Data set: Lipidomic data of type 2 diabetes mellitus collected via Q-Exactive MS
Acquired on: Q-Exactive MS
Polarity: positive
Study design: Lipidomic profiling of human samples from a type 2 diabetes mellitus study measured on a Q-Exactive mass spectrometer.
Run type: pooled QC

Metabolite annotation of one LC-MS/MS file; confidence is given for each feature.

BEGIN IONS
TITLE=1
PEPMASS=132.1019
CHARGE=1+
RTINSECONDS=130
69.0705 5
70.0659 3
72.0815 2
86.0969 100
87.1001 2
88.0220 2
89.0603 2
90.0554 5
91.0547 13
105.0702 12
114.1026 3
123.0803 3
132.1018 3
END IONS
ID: Likely formula C6H13NO2 ([M+H]+, ion C6H14NO2+).
Candidates for C6H13NO2 [M+H]+, with the chance of each: Leucine, CC(C)CC(N)C(=O)O, p=0.15 | Isoleucine, CCC(C)C(N)C(=O)O, p=0.04 | Norleucine, CCCCC(N)C(=O)O, p=0.04 | not listed, p=0.77
Peak assignments: 132.1018 C6H14NO2+ (precursor) | 90.0554 C3H8NO2+ | 86.0969 C5H12N+ | 69.0705 C5H9+

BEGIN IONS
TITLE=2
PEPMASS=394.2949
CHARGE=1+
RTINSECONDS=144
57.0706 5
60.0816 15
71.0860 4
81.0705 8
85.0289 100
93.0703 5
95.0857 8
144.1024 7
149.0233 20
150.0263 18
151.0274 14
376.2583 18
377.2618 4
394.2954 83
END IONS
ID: Composition C23H40NO4+; not identified further. Class: Fatty Acyls.
Peak assignments: 394.2954 C23H40NO4+ (precursor) | 151.0274 C7H5NO3+• | 149.0233 C8H5O3+ | 144.1024 C7H14NO2+ | 95.0857 C7H11+ | 93.0703 C7H9+ | 85.0289 C4H5O2+ | 81.0705 C6H9+ | 71.0860 C5H11+ | 60.0816 C3H10N+ | 57.0706 C4H9+

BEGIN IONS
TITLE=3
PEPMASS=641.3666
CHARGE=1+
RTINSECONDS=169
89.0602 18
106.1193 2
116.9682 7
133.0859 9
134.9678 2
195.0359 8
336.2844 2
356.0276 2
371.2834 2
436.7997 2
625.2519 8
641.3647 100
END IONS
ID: Likely formula C32H58O10 ([M+K]+, ion C32H58KO10+). This ion alone may not settle the call.
Peak assignments: 641.3647 C32H58KO10+ (precursor) | 133.0859 C6H13O3+ | 89.0602 C4H9O2+

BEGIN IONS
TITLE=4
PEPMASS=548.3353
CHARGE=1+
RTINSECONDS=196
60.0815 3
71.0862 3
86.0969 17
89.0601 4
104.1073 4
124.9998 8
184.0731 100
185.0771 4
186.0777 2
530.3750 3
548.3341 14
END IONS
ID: Composition C27H51NO8P+; not identified further.
Peak assignments: 548.3341 C27H51NO8P+ (precursor) | 184.0731 C5H15NO4P+ | 124.9998 C2H6O4P+ | 86.0969 C5H12N+

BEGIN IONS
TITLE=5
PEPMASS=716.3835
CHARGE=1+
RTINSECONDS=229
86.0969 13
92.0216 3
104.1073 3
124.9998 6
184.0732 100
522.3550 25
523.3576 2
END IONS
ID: Unknown.
